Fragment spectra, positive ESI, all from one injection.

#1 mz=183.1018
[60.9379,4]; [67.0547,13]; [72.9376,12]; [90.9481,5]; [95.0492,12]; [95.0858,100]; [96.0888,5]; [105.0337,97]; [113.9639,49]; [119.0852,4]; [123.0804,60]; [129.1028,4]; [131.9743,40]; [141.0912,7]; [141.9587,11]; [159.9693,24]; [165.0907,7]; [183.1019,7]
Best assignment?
Ion formula C10H15O3+; adduct and structure open. RT = 11.2 min.
Possible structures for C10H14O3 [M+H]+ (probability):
- 3-oxaspiro[5.5]undecane-2,4-dione, O=C1CC2(CCCCC2)CC(=O)O1: 0.24
- something else: 0.76
Peak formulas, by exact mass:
- 67.0547: C5H7+
- 95.0492: C6H7O+ (C4H8O2 lost)
- 95.0858: C7H11+ (C3H4O3 lost)
- 105.0337: C7H5O+ (C3H10O2 lost)
- 119.0852: C9H11+ (CH2O2 + H2O lost)
- 123.0804: C8H11O+ (C2H4O2 lost)
- 141.0912: C8H13O2+ (C2H2O lost)
- 165.0907: C10H13O2+ (H2O lost)
- 183.1019: precursor

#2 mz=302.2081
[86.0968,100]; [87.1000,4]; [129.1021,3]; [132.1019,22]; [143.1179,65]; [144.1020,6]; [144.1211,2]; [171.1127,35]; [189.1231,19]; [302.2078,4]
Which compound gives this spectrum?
Ion C14H28N3O4+, likely [M+H]+ of C14H27N3O4; structure open. RT = 10.9 min.
Possible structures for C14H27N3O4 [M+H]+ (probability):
- Gly-Ile-Ile, CCC(C)C(NC(=O)C(NC(=O)CN)C(C)CC)C(=O)O: 0.17
- Gly-Leu-Ile, CCC(C)C(NC(=O)C(CC(C)C)NC(=O)CN)C(=O)O: 0.05
- Gly-Ile-Leu, CCC(C)C(NC(=O)CN)C(=O)NC(CC(C)C)C(=O)O: 0.04
- something else: 0.74
Peak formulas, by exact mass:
- 86.0968: C5H12N+
- 132.1019: C6H14NO2+
- 143.1179: C7H15N2O+
- 144.1020: C7H14NO2+
- 171.1127: C8H15N2O2+
- 189.1231: C8H17N2O3+
- 302.2078: precursor

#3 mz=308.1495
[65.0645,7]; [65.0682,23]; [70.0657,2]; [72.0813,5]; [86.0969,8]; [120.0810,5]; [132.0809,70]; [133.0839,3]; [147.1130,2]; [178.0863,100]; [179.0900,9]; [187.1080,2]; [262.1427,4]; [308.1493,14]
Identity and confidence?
Ion C16H22NO5+, likely [M+H]+ of C16H21NO5; structure open. RT = 9.8 min.
Peak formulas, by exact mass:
- 72.0813: C4H10N+
- 86.0969: C5H12N+
- 120.0810: C8H10N+
- 132.0809: C9H10N+
- 178.0863: C10H12NO2+
- 308.1493: precursor

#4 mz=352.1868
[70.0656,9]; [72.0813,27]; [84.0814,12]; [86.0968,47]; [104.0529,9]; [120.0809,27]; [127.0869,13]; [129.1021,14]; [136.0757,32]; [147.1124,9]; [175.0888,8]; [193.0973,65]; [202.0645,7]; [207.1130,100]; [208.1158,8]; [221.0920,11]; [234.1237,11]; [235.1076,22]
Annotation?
Ion C17H26N3O5+, likely [M+H]+ of C17H25N3O5; structure open. RT = 9.6 min.
Peak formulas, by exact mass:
- 70.0656: C4H8N+
- 72.0813: C4H10N+
- 84.0814: C5H10N+
- 86.0968: C5H12N+
- 120.0809: C8H10N+
- 127.0869: C6H11N2O+
- 129.1021: C6H13N2O+
- 136.0757: C8H10NO+
- 147.1124: C6H15N2O2+
- 193.0973: C10H13N2O2+
- 207.1130: C11H15N2O2+
- 221.0920: C11H13N2O3+
- 234.1237: C12H16N3O2+
- 235.1076: C12H15N2O3+

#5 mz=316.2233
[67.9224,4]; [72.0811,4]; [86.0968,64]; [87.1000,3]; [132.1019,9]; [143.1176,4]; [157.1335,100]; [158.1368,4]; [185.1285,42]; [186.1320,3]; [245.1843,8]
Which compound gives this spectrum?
Ion C15H30N3O4+, likely [M+H]+ of C15H29N3O4; structure open. RT = 10.8 min.
Possible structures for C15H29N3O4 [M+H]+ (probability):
- Ala-Ile-Ile, CCC(C)C(NC(=O)C(NC(=O)C(C)N)C(C)CC)C(=O)O: 0.08
- Ala-Ile-Leu, CCC(C)C(NC(=O)C(C)N)C(=O)NC(CC(C)C)C(=O)O: 0.06
- Ala-Leu-Ile, CCC(C)C(NC(=O)C(CC(C)C)NC(=O)C(C)N)C(=O)O: 0.05
- Ala-Leu-Leu, CC(C)CC(NC(=O)C(CC(C)C)NC(=O)C(C)N)C(=O)O: 0.03
- something else: 0.78
Peak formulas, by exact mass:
- 86.0968: C5H12N+
- 132.1019: C6H14NO2+
- 143.1176: C7H15N2O+
- 157.1335: C8H17N2O+
- 185.1285: C9H17N2O2+

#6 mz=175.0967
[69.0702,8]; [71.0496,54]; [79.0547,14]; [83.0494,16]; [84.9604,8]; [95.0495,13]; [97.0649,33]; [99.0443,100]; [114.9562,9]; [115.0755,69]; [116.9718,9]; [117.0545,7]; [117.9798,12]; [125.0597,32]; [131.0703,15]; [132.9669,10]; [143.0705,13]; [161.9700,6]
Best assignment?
Ion formula C8H15O4+; adduct and structure open. RT = 9.2 min.
Peak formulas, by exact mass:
- 69.0702: C5H9+
- 71.0496: C4H7O+
- 79.0547: C6H7+ (C2H8O4 lost)
- 83.0494: C5H7O+ (C3H8O3 lost)
- 95.0495: C6H7O+ (C2H8O3 lost)
- 97.0649: C6H9O+ (C2H6O3 lost)
- 99.0443: C5H7O2+ (C3H8O2 lost)
- 115.0755: C6H11O2+ (C2H4O2 lost)
- 117.0545: C5H9O3+ (C3H6O lost)
- 125.0597: C7H9O2+ (CH6O2 lost)
- 131.0703: C6H11O3+ (C2H4O lost)
- 143.0705: C7H11O3+ (CH4O lost)

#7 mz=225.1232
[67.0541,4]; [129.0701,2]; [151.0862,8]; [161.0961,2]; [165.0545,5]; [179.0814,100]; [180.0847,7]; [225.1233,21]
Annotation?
Ion C11H17N2O3+, likely [M+H]+ of C11H16N2O3; structure open. RT = 11.6 min.
Peak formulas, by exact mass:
- 67.0541: C5H7+
- 151.0862: C8H11N2O+ (C3H6O2 lost)
- 165.0545: C9H9O3+ (C2H8N2 lost)
- 179.0814: C9H11N2O2+ (C2H6O lost)
- 225.1233: precursor

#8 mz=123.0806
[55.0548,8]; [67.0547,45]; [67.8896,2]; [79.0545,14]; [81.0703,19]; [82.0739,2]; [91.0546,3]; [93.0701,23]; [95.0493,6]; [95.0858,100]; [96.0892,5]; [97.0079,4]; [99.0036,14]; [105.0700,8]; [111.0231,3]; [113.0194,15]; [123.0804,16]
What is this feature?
Ion formula C8H11O+; adduct and structure open. RT = 9.7 min.
Peak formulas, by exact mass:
- 55.0548: C4H7+ (C4H4O lost)
- 67.0547: C5H7+ (C3H4O lost)
- 79.0545: C6H7+ (C2H4O lost)
- 81.0703: C6H9+ (C2H2O lost)
- 93.0701: C7H9+ (CH2O lost)
- 95.0493: C6H7O+ (C2H4 lost)
- 95.0858: C7H11+ (CO lost)
- 105.0700: C8H9+ (H2O lost)
- 123.0804: precursor

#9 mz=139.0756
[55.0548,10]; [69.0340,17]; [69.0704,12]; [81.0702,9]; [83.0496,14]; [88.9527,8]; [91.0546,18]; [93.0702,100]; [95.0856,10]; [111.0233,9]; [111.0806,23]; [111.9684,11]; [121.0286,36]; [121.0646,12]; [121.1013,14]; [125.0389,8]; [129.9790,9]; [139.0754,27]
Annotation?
Ion formula C8H11O2+; adduct and structure open. RT = 10.2 min.
Peak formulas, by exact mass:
- 55.0548: C4H7+ (C4H4O2 lost)
- 69.0340: C4H5O+ (C4H6O lost)
- 69.0704: C5H9+ (C3H2O2 lost)
- 81.0702: C6H9+ (C2H2O2 lost)
- 83.0496: C5H7O+ (C3H4O lost)
- 91.0546: C7H7+ (CH4O2 lost)
- 93.0702: C7H9+ (CH2O2 lost)
- 95.0856: C7H11+ (CO2 lost)
- 111.0806: C7H11O+ (CO lost)
- 121.0646: C8H9O+ (H2O lost)
- 139.0754: precursor

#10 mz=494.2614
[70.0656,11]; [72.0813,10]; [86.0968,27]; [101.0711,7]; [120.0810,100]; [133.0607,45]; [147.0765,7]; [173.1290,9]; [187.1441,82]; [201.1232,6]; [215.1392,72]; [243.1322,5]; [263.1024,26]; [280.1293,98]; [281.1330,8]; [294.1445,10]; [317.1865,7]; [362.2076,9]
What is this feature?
Ion C23H36N5O7+, likely [M+H]+ of C23H35N5O7; structure open. Class: Polypeptides. RT = 10.6 min.
Peak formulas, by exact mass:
- 70.0656: C4H8N+
- 72.0813: C4H10N+
- 86.0968: C5H12N+
- 101.0711: C4H9N2O+
- 120.0810: C8H10N+
- 133.0607: C4H9N2O3+
- 147.0765: C5H11N2O3+
- 173.1290: C8H17N2O2+
- 187.1441: C9H19N2O2+
- 201.1232: C9H17N2O3+
- 215.1392: C10H19N2O3+
- 263.1024: C13H15N2O4+
- 280.1293: C13H18N3O4+
- 294.1445: C14H20N3O4+
- 317.1865: C18H25N2O3+
- 362.2076: C19H28N3O4+

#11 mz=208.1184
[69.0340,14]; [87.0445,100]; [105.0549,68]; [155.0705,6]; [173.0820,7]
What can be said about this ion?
Ion C8H18NO5+, likely [M+NH4]+ of C8H14O5; structure open. RT = 10.1 min.
Possible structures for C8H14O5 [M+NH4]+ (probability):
- CC(O)CC(=O)OC(C)CC(=O)O: 0.18
- 4-hydroxybutanoyl 3-hydroxybutanoate, CC(O)CC(=O)OC(=O)CCCO: 0.03
- something else: 0.79
Peak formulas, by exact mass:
- 69.0340: C4H5O+
- 87.0445: C4H7O2+
- 105.0549: C4H9O3+
- 155.0705: C8H11O3+ (2 H2O + NH3 lost)
- 173.0820: C8H13O4+ (H2O + NH3 lost)

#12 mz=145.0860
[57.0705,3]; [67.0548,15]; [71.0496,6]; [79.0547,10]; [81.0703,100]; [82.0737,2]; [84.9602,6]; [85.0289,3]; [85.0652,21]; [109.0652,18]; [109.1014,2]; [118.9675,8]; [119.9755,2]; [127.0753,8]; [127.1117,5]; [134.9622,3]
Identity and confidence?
Ion C7H13O3+, likely [M+H]+ of C7H12O3; structure open. RT = 9.4 min.
Peak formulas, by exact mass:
- 67.0548: C5H7+ (C2H6O3 lost)
- 71.0496: C4H7O+ (C3H6O2 lost)
- 79.0547: C6H7+ (CH6O3 lost)
- 81.0703: C6H9+ (CH2O2 + H2O lost)
- 85.0652: C5H9O+ (C2H4O2 lost)
- 109.0652: C7H9O+ (2 H2O lost)
- 127.0753: C7H11O2+ (H2O lost)

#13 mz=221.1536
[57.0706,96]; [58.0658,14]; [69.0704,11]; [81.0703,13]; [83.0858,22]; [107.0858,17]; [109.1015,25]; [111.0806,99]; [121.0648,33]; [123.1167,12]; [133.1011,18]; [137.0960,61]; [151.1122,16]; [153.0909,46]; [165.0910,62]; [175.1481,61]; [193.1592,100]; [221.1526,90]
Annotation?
Ion formula C14H21O2+; adduct and structure open. RT = 11.7 min.
Peak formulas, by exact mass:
- 57.0706: C4H9+
- 69.0704: C5H9+
- 81.0703: C6H9+
- 83.0858: C6H11+
- 107.0858: C8H11+
- 109.1015: C8H13+
- 111.0806: C7H11O+
- 121.0648: C8H9O+
- 123.1167: C9H15+ (C5H6O2 lost)
- 133.1011: C10H13+ (C4H8O2 lost)
- 137.0960: C9H13O+ (C5H8O lost)
- 151.1122: C10H15O+ (C4H6O lost)
- 153.0909: C9H13O2+ (C5H8 lost)
- 165.0910: C10H13O2+ (C4H8 lost)
- 175.1481: C13H19+ (CH2O2 lost)
- 193.1592: C13H21O+ (CO lost)
- 221.1526: precursor

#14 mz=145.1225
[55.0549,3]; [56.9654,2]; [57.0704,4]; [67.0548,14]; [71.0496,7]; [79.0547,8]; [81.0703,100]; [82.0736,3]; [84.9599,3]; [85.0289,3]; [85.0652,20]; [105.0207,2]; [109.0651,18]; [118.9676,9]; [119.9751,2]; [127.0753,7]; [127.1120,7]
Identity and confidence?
Ion C8H17O2+, likely [M+H]+ of C8H16O2; structure open. RT = 9.5 min.
Peak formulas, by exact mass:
- 57.0704: C4H9+ (C4H8O2 lost)
- 67.0548: C5H7+ (C3H10O2 lost)
- 71.0496: C4H7O+ (C4H10O lost)
- 79.0547: C6H7+ (C2H10O2 lost)
- 81.0703: C6H9+ (C2H8O2 lost)
- 85.0652: C5H9O+ (C3H8O lost)
- 127.1120: C8H15O+ (H2O lost)

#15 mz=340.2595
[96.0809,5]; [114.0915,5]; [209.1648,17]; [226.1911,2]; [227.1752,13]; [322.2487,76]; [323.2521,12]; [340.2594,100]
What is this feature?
Ion formula C18H34N3O3+; adduct and structure open. Class: Lactams. RT = 10.9 min.
Peak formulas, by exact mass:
- 96.0809: C6H10N+
- 114.0915: C6H12NO+
- 209.1648: C12H21N2O+
- 227.1752: C12H23N2O2+
- 322.2487: C18H32N3O2+ (H2O lost)
- 340.2594: precursor

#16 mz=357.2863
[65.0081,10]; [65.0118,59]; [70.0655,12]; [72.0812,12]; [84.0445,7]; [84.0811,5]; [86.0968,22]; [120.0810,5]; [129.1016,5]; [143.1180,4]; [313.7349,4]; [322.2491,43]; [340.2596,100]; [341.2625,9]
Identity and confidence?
Ion formula C18H37N4O3+; adduct and structure open. RT = 10.8 min.
Possible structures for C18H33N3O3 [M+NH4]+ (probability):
- O=C1CCCCCNC(=O)CCCCCNC(=O)CCCCCN1: 0.10
- 3,6,9-tris(2-methylpropyl)-1,4,7-triazonane-2,5,8-trione, CC(C)CC1NC(=O)C(CC(C)C)NC(=O)C(CC(C)C)NC1=O (in silico): 0.07
- something else: 0.83
Peak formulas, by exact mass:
- 70.0655: C4H8N+
- 72.0812: C4H10N+
- 84.0445: C4H6NO+
- 84.0811: C5H10N+
- 86.0968: C5H12N+
- 120.0810: C8H10N+
- 129.1016: C6H13N2O+
- 143.1180: C7H15N2O+
- 322.2491: C18H32N3O2+ (H2O + NH3 lost)
- 340.2596: C18H34N3O3+ (NH3 lost)

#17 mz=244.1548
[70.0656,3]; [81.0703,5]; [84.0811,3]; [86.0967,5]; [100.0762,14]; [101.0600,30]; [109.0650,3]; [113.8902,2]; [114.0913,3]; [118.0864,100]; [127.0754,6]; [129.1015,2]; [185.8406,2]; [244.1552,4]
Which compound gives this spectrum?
Formula only (level 4): ion C12H22NO4+; adduct uncertain. RT = 9.2 min.
Peak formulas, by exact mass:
- 81.0703: C6H9+
- 86.0967: C5H12N+
- 100.0762: C5H10NO+
- 101.0600: C5H9O2+
- 118.0864: C5H12NO2+
- 127.0754: C7H11O2+
- 244.1552: precursor

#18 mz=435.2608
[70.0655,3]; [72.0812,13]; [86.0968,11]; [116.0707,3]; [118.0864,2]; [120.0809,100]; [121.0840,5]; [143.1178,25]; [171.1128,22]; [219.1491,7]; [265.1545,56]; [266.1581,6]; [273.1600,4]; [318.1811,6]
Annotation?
Ion C22H35N4O5+, likely [M+H]+ of C22H34N4O5; structure open. Class: Polypeptides. RT = 11.3 min.
Peak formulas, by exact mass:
- 72.0812: C4H10N+
- 86.0968: C5H12N+
- 120.0809: C8H10N+
- 143.1178: C7H15N2O+
- 171.1128: C8H15N2O2+
- 219.1491: C13H19N2O+
- 265.1545: C14H21N2O3+
- 318.1811: C17H24N3O3+

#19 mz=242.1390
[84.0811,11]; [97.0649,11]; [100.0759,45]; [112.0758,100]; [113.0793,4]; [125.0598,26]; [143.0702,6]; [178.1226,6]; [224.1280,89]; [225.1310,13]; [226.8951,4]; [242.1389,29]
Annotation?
Ion C12H20NO4+, likely [M+H]+ of C12H19NO4; structure open. RT = 10.7 min.
Peak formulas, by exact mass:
- 84.0811: C5H10N+
- 97.0649: C6H9O+
- 100.0759: C5H10NO+
- 112.0758: C6H10NO+
- 125.0598: C7H9O2+
- 143.0702: C7H11O3+ (C5H9NO lost)
- 178.1226: C11H16NO+ (CH2O2 + H2O lost)
- 224.1280: C12H18NO3+ (H2O lost)
- 242.1389: precursor

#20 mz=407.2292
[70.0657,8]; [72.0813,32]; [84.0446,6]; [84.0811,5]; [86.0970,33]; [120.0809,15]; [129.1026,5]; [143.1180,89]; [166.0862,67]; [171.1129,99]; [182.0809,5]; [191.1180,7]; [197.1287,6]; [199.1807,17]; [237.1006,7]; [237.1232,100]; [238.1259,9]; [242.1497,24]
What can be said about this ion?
Ion C20H31N4O5+, likely [M+H]+ of C20H30N4O5; structure open. Class: Polypeptides. RT = 10.6 min.
Possible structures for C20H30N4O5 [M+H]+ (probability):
- CC(N)C(=O)NC(C(=O)NC(C)C(=O)NC(Cc1ccccc1)C(=O)O)C(C)C: 0.30
- CC(NC(=O)C(C)NC(=O)C(N)C(C)C)C(=O)NC(Cc1ccccc1)C(=O)O: 0.28
- something else: 0.42
Peak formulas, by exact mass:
- 70.0657: C4H8N+
- 72.0813: C4H10N+
- 84.0446: C4H6NO+
- 84.0811: C5H10N+
- 86.0970: C5H12N+
- 120.0809: C8H10N+
- 129.1026: C6H13N2O+
- 143.1180: C7H15N2O+
- 166.0862: C9H12NO2+
- 171.1129: C8H15N2O2+
- 182.0809: C9H12NO3+
- 191.1180: C11H15N2O+
- 197.1287: C10H17N2O2+
- 199.1807: C11H23N2O+
- 237.1232: C12H17N2O3+
- 242.1497: C11H20N3O3+

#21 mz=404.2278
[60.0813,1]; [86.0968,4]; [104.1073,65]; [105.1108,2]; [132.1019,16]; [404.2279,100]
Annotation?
Level 4: C19H34NO8+. RT = 10.4 min

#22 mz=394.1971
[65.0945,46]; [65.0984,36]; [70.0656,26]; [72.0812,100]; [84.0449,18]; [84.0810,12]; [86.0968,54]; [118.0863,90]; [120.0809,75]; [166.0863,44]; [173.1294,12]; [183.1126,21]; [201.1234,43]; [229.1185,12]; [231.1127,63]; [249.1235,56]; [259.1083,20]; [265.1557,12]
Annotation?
Ion C19H28N3O6+, likely [M+H]+ of C19H27N3O6; structure open. Class: Polypeptides. RT = 9.9 min.
Possible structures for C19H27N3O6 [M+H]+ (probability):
- Glu-Phe-Val, CC(C)C(NC(=O)C(Cc1ccccc1)NC(=O)C(N)CCC(=O)O)C(=O)O: 0.49
- something else: 0.51
Peak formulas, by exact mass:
- 70.0656: C4H8N+
- 72.0812: C4H10N+
- 84.0449: C4H6NO+
- 84.0810: C5H10N+
- 86.0968: C5H12N+
- 118.0863: C5H12NO2+
- 120.0809: C8H10N+
- 166.0863: C9H12NO2+
- 173.1294: C8H17N2O2+
- 183.1126: C9H15N2O2+
- 201.1234: C9H17N2O3+
- 229.1185: C10H17N2O4+
- 231.1127: C13H15N2O2+
- 249.1235: C13H17N2O3+
- 259.1083: C14H15N2O3+
- 265.1557: C14H21N2O3+

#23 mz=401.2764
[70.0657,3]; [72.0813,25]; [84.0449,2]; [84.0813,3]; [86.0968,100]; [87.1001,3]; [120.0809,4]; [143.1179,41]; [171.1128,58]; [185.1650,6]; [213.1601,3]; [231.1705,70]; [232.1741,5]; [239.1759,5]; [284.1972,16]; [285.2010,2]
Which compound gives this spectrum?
Ion C19H37N4O5+, likely [M+H]+ of C19H36N4O5; structure open. RT = 10.7 min.
Peak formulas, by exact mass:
- 72.0813: C4H10N+
- 86.0968: C5H12N+
- 143.1179: C7H15N2O+
- 171.1128: C8H15N2O2+
- 185.1650: C10H21N2O+
- 231.1705: C11H23N2O3+
- 239.1759: C13H23N2O2+
- 284.1972: C14H26N3O3+

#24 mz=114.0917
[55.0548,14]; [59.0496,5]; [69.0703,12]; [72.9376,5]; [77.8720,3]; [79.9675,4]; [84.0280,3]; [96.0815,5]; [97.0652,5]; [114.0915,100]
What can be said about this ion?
Ion C6H12NO+, likely [M+H]+ of C6H11NO; structure open. RT = 9.1 min.
Possible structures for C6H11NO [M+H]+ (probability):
- Caprolactam, OC1=NCCCCC1: 0.22
- something else: 0.78
Peak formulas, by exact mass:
- 55.0548: C4H7+ (C2H5NO lost)
- 59.0496: C3H7O+ (C3H5N lost)
- 69.0703: C5H9+ (CH3NO lost)
- 96.0815: C6H10N+ (H2O lost)
- 97.0652: C6H9O+ (NH3 lost)
- 114.0915: precursor

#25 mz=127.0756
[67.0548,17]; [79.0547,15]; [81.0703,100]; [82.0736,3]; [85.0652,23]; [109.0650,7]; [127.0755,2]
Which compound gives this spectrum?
Ion formula C7H11O2+; adduct and structure open. RT = 9.3 min.
Peak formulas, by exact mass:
- 67.0548: C5H7+ (C2H4O2 lost)
- 79.0547: C6H7+ (CH4O2 lost)
- 81.0703: C6H9+ (CH2O2 lost)
- 85.0652: C5H9O+ (C2H2O lost)
- 109.0650: C7H9O+ (H2O lost)
- 127.0755: precursor

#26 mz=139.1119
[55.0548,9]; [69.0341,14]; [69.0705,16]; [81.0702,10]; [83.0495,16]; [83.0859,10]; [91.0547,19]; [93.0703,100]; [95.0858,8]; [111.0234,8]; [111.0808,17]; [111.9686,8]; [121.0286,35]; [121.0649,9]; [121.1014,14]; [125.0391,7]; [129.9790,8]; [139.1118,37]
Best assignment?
Ion formula C9H15O+; adduct and structure open. RT = 10.2 min.
Peak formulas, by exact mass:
- 55.0548: C4H7+ (C5H8O lost)
- 69.0341: C4H5O+ (C5H10 lost)
- 69.0705: C5H9+ (C4H6O lost)
- 81.0702: C6H9+ (C3H6O lost)
- 83.0495: C5H7O+ (C4H8 lost)
- 83.0859: C6H11+ (C3H4O lost)
- 91.0547: C7H7+ (C2H8O lost)
- 93.0703: C7H9+ (C2H6O lost)
- 95.0858: C7H11+ (C2H4O lost)
- 111.0808: C7H11O+ (C2H4 lost)
- 121.1014: C9H13+ (H2O lost)
- 139.1118: precursor

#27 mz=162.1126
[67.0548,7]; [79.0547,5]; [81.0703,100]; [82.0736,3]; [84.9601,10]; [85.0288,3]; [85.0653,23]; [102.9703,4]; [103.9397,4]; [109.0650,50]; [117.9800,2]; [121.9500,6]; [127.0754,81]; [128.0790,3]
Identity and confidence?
Ion C7H16NO3+, likely [M+NH4]+ of C7H12O3; structure open. RT = 9.6 min.
Possible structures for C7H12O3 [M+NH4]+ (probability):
- 5-(2-hydroxypropyl)oxolan-2-one, CC(O)CC1CCC(=O)O1: 0.23
- 4-hydroxy-6,6-dimethyloxan-2-one, CC1(C)CC(O)CC(=O)O1: 0.04
- something else: 0.73
Peak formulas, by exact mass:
- 67.0548: C5H7+ (C2H9NO3 lost)
- 79.0547: C6H7+ (CH9NO3 lost)
- 81.0703: C6H9+ (CH7NO3 lost)
- 85.0653: C5H9O+ (C2H7NO2 lost)
- 109.0650: C7H9O+ (2 H2O + NH3 lost)
- 127.0754: C7H11O2+ (H2O + NH3 lost)

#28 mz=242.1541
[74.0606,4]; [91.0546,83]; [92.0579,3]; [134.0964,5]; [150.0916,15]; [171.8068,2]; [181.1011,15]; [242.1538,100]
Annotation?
Ion formula C16H20NO+; adduct and structure open. Class: Benzene and substituted derivatives. RT = 10.0 min.
Peak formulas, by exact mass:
- 74.0606: C3H8NO+
- 91.0546: C7H7+
- 134.0964: C9H12N+
- 150.0916: C9H12NO+ (C7H8 lost)
- 181.1011: C14H13+ (C2H7NO lost)
- 242.1538: precursor

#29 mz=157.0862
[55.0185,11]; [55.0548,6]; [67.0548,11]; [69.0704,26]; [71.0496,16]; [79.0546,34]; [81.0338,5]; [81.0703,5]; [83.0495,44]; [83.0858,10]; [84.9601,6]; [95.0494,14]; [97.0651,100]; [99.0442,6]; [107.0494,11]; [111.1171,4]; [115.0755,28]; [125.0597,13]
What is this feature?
Ion formula C8H13O3+; adduct and structure open. RT = 9.2 min.
Peak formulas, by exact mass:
- 55.0185: C3H3O+
- 55.0548: C4H7+
- 67.0548: C5H7+ (C3H6O3 lost)
- 69.0704: C5H9+ (C3H4O3 lost)
- 71.0496: C4H7O+ (C4H6O2 lost)
- 79.0546: C6H7+ (C2H6O3 lost)
- 81.0338: C5H5O+ (C3H8O2 lost)
- 81.0703: C6H9+ (C2H4O3 lost)
- 83.0495: C5H7O+ (C3H6O2 lost)
- 83.0858: C6H11+ (C2H2O3 lost)
- 95.0494: C6H7O+ (C2H6O2 lost)
- 97.0651: C6H9O+ (C2H4O2 lost)
- 99.0442: C5H7O2+ (C3H6O lost)
- 107.0494: C7H7O+ (CH6O2 lost)
- 115.0755: C6H11O2+ (C2H2O lost)
- 125.0597: C7H9O2+ (CH4O lost)

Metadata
Sample origin: Pavona decussata
MS platform: ThermoTM Q-ExactiveTM mass spectrometer
Preparation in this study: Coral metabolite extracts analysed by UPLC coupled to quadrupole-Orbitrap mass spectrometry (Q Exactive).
Sample: material: coral
Title: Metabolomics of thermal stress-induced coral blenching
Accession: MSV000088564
